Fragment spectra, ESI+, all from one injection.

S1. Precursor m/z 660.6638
95.0854 / 4 C7H11+
97.1010 / 2
109.1009 / 4
121.1010 / 2
123.1166 / 2
252.2678 / 12 C17H34N+
264.2679 / 100 C18H34N+
265.2712 / 10
266.2743 / 2
282.2784 / 19 C18H36NO+
292.2991 / 8 C20H38N+
293.3023 / 3
396.4193 / 2
ID: ceramide; Cer 18:1;O2/26:0; C44H87NO3; [M+H-H2O]+. tR 65.1 min.

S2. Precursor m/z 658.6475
95.0854 / 3
252.2679 / 14 C17H34N+
264.2679 / 100 C18H34N+
265.2714 / 5
280.2990 / 2
282.2784 / 19 C18H36NO+
292.2991 / 19 C20H38N+
310.3096 / 3
ID: ceramide; Cer 18:1;O2/26:1; C44H85NO3; [M+H-H2O]+. Double-bond positions are not determined. tR 65.1 min.

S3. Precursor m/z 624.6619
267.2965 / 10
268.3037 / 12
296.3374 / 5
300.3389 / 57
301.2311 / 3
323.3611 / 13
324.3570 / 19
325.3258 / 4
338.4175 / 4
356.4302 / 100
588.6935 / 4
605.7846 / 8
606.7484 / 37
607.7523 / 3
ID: No annotation. tR 65.7 min.

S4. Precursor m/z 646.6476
95.0854 / 3
109.1009 / 3
252.2678 / 8 C17H34N+
264.2679 / 62 C18H34N+
266.2836 / 12 C18H36N+
278.2834 / 100 C19H36N+
282.2783 / 11 C18H36NO+
292.2990 / 5 C20H38N+
296.2940 / 18 C19H38NO+
368.3878 / 2
ID: ceramide; Cer 43:1;O2; C43H85NO3; [M+H-H2O]+. tR 65.9 min.

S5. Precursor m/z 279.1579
95.0854 / 4 C7H11+ (loss of C9H12O4)
109.1005 / 3 C8H13+ (loss of C8H10O4)
121.1012 / 2 C9H13+ (loss of C7H10O4)
135.1163 / 2 C10H15+ (loss of C6H8O4)
149.0229 / 100 C8H5O3+ (loss of C8H18O)
ID: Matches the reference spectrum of Dibutyl phthalate. Formula C16H22O4, ion [M+H]+, structure C(CC)COC(=O)c1ccccc1C(=O)OCCCC. Stereochemistry is not determined. (Benzenoids > Benzene and substituted derivatives). tR 66.2 min.

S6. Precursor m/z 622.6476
109.1013 / 1 C8H13+
254.2835 / 2 C17H36N+
267.2675 / 20 C18H35O+
282.3148 / 3 C19H40N+
296.3306 / 1 C20H42N+
298.3097 / 3 C19H40NO+
300.3251 / 3 C19H42NO+
310.3090 / 1 C20H40NO+
323.3299 / 17 C22H43O+
352.3923 / 1 C24H50N+
354.3722 / 1 C23H48NO+
356.3878 / 3 C23H50NO+
604.6381 / 25 C41H82NO+ (loss of H2O)
622.6476 / 100 C41H84NO2+ precursor
ID: Ion C41H84NO2+, likely [M+H]+ of C41H83NO2; structure open. tR 66.4 min.

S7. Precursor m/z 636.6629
95.0854 / 100 C7H11+
96.0887 / 18
97.1010 / 56 C7H13+
109.1010 / 69 C8H13+
110.1043 / 14
111.1166 / 35 C8H15+
123.1166 / 50 C9H15+
125.1322 / 12 C9H17+
137.1320 / 21 C10H17+
267.2680 / 17 C18H35O+
268.2989 / 36 C18H38N+
352.3573 / 12 C23H46NO+
368.3882 / 12 C24H50NO+
618.6534 / 57 C42H84NO+ (loss of H2O)
ID: Composition C42H86NO2+; not identified further. tR 66.4 min.

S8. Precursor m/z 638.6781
95.0853 / 37 C7H11+
97.1010 / 30 C7H13+
109.1008 / 24 C8H13+
123.1166 / 22 C9H15+
246.1847 / 23
269.3033 / 25
283.2623 / 100 C18H35O2+
298.3093 / 22 C19H40NO+
310.3088 / 33 C20H40NO+
311.2932 / 90 C20H39O2+
338.3403 / 34 C22H44NO+
366.3716 / 62
592.5981 / 24
620.6699 / 47 C42H86NO+ (loss of H2O)
ID: Ion formula probably C42H88NO2+. tR 66.5 min.

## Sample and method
Organism or sample type: Homo sapiens
Mass spectrometer: LTQ Orbitrap Velos
Preparation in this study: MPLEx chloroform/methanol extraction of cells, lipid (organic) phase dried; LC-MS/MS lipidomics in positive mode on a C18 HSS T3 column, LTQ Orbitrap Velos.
Run details: treatment: mock infection (control); method: lipidomics LC-MS/MS, HSST3 column, positive mode; material: primary lung fibroblasts; time: 24 h
Title: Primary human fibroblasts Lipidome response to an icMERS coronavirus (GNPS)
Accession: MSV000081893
